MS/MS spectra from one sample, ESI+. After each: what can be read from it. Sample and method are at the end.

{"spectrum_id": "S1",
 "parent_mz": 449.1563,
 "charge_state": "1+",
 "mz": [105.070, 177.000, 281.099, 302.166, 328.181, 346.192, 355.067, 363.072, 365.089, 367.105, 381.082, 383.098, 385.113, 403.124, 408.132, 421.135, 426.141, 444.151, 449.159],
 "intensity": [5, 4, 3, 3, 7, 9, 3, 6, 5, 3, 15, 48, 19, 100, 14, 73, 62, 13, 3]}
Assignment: Unassigned. Eluted at 787 s.

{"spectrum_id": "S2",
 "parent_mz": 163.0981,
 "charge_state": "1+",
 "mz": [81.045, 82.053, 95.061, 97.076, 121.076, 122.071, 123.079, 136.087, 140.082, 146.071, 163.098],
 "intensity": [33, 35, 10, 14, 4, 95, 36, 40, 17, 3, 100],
 "ion": ["C4H5N2+", "", "C5H7N2+", "C5H9N2+", "C7H9N2+", "C6H8N3+", "C6H9N3+•", "C7H10N3+", "", "", "precursor"]}
Assignment: Composition C8H11N4+; not identified further. Eluted at 779 s.

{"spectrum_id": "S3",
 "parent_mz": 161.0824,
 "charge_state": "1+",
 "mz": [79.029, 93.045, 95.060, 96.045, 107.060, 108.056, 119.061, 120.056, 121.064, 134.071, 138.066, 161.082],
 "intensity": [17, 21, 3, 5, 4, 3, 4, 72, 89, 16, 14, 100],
 "ion": ["C4H3N2+", "C5H5N2+", "", "", "", "", "C7H7N2+", "C6H6N3+", "C6H7N3+•", "C7H8N3+", "", "precursor"]}
Assignment: Composition C8H9N4+; not identified further. Eluted at 780 s.

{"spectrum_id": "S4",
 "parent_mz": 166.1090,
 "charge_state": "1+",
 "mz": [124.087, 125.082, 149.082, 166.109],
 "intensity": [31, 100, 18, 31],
 "ion": ["C6H10N3+", "C5H9N4+", "C7H9N4+", "precursor"]}
Assignment: Composition C7H12N5+; not identified further. Eluted at 780 s.

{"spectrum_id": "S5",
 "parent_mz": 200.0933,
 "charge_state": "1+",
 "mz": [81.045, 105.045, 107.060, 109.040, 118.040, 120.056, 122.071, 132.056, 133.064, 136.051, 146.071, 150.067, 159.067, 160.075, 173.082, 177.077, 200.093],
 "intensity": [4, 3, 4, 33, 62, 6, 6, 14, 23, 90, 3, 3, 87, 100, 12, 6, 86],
 "ion": ["", "", "C6H7N2+", "", "C6H4N3+", "C6H6N3+", "C6H8N3+", "C7H6N3+", "C7H7N3+•", "", "", "", "C8H7N4+", "C8H8N4+•", "C9H9N4+", "", "precursor"]}
Assignment: Composition C10H10N5+; not identified further. Eluted at 776 s.

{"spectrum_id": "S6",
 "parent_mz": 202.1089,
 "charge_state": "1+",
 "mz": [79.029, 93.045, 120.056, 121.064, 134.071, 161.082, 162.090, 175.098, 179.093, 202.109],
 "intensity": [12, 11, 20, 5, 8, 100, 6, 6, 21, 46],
 "ion": ["C4H3N2+", "C5H5N2+", "C6H6N3+", "", "C7H8N3+", "C8H9N4+", "", "C9H11N4+", "", "precursor"]}
Assignment: Composition C10H12N5+; not identified further. Eluted at 781 s.

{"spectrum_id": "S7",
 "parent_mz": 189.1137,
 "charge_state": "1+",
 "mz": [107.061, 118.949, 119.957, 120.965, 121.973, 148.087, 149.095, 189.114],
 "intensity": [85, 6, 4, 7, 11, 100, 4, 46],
 "ion": ["C6H7N2+", "", "", "", "", "C8H10N3+", "", "precursor"]}
Assignment: Composition C10H13N4+; not identified further. Eluted at 779 s.

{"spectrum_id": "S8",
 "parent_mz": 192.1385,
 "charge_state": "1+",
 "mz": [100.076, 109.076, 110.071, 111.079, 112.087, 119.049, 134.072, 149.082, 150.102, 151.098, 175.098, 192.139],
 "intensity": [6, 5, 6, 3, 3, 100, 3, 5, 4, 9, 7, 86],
 "ion": ["C5H10NO+", "", "", "", "", "C8H7O+", "", "", "", "", "", "precursor"]}
Assignment: Composition C12H18NO+; not identified further. Likely class: Benzene and substituted derivatives. Eluted at 781 s.

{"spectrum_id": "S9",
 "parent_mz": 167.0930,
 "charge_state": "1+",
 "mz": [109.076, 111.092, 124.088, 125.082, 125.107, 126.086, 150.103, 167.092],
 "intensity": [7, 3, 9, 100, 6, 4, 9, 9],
 "ion": ["C6H9N2+", "", "C6H10N3+", "C5H9N4+", "", "", "", "precursor"]}
Assignment: Ion C7H11N4O+, likely [M+H]+ of C7H10N4O; structure open. Likely class: Organonitrogen compounds. Eluted at 784 s.
Structure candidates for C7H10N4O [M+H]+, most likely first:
- CC(=O)Nc1nc(C)nc(C)n1 (in silico) (6%)
- CC(=O)Nc1nnc(C)c(C)n1 (in silico) (5%)
- N-[6-(methylamino)pyrimidin-4-yl]acetamide, CNc1cc(NC(C)=O)ncn1 (4%)
- other (85%)

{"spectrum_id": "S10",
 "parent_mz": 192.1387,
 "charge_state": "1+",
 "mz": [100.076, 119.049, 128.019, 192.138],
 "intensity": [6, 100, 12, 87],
 "ion": ["C5H10NO+", "C8H7O+", "", "precursor"]}
Assignment: Composition C12H18NO+; not identified further. Likely class: Benzene and substituted derivatives. Eluted at 794 s.

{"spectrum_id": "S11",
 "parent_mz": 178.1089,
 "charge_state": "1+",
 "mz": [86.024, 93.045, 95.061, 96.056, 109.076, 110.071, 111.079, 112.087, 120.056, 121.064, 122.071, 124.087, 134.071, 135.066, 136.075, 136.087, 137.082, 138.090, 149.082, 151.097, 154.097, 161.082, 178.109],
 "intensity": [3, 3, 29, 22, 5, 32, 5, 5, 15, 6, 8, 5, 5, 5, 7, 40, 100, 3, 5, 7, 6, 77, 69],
 "ion": ["", "", "C5H7N2+", "C4H6N3+", "C6H9N2+", "C5H8N3+", "", "C5H10N3+", "C6H6N3+", "", "C6H8N3+", "C6H10N3+", "C7H8N3+", "C6H7N4+", "", "C7H10N3+", "C6H9N4+", "", "C7H9N4+", "C7H11N4+", "", "C8H9N4+", "precursor"]}
Assignment: Composition C8H12N5+; not identified further. Eluted at 778 s.

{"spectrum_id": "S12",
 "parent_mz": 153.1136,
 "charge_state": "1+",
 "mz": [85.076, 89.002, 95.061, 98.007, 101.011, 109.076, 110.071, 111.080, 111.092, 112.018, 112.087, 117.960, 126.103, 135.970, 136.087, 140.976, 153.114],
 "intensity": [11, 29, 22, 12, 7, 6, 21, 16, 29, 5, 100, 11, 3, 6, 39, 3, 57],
 "ion": ["C4H9N2+", "", "C5H7N2+", "", "", "C6H9N2+", "C5H8N3+", "", "C6H11N2+", "", "C5H10N3+", "", "", "", "C7H10N3+", "", "precursor"]}
Assignment: Composition C7H13N4+; not identified further. Eluted at 777 s.

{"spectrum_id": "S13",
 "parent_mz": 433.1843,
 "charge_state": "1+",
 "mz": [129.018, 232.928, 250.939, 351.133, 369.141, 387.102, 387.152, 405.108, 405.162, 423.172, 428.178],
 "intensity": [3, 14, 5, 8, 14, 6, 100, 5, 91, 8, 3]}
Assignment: Not annotated. Eluted at 791 s.

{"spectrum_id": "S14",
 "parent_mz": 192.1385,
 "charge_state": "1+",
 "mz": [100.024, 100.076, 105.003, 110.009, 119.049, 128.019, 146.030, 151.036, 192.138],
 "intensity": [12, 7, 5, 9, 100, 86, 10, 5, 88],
 "ion": ["", "C5H10NO+", "", "", "C8H7O+", "", "", "", "precursor"]}
Assignment: Composition C12H18NO+; not identified further. Likely class: Benzene and substituted derivatives. Eluted at 788 s.

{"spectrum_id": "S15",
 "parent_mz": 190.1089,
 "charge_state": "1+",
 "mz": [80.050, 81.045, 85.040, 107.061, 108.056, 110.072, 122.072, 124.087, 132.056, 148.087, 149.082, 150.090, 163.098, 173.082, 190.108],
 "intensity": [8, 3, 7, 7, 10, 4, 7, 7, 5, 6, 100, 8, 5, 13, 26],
 "ion": ["C5H6N+", "", "", "C6H7N2+", "C5H6N3+", "", "C6H8N3+", "C6H10N3+", "C7H6N3+", "C8H10N3+", "C7H9N4+", "", "C8H11N4+", "C9H9N4+", "precursor"]}
Assignment: Composition C9H12N5+; not identified further. Eluted at 776 s.

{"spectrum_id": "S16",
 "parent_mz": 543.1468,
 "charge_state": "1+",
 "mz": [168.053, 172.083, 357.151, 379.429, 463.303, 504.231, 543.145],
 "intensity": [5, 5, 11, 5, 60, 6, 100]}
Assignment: No annotation. Eluted at 788 s.

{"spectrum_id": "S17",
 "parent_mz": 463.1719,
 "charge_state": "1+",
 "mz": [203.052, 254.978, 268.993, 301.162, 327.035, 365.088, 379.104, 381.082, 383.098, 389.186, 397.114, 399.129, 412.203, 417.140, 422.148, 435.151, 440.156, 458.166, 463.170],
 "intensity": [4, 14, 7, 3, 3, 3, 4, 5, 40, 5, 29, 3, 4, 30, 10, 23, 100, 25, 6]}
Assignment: No annotation. Eluted at 788 s.

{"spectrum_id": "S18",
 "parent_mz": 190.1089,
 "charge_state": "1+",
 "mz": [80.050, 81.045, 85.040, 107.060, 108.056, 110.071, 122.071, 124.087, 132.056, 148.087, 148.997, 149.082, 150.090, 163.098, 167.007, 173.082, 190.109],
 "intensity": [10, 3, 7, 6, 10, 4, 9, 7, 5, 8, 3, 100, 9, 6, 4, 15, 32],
 "ion": ["C5H6N+", "", "", "C6H7N2+", "C5H6N3+", "C5H8N3+", "C6H8N3+", "C6H10N3+", "C7H6N3+", "C8H10N3+", "", "C7H9N4+", "", "C8H11N4+", "", "C9H9N4+", "precursor"]}
Assignment: Composition C9H12N5+; not identified further. Eluted at 782 s.

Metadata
Source given for the study: environmental samples
Acquired on: Q Exactive
Study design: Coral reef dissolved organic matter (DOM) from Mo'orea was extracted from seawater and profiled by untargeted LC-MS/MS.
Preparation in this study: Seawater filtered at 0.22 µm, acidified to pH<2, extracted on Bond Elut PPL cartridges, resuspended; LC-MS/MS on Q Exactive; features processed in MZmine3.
Setting: coral reef, Mo'orea
Material: seawater DOM (PPL extract)
Method: Q Exactive LC-MS/MS, PPL extract
Study: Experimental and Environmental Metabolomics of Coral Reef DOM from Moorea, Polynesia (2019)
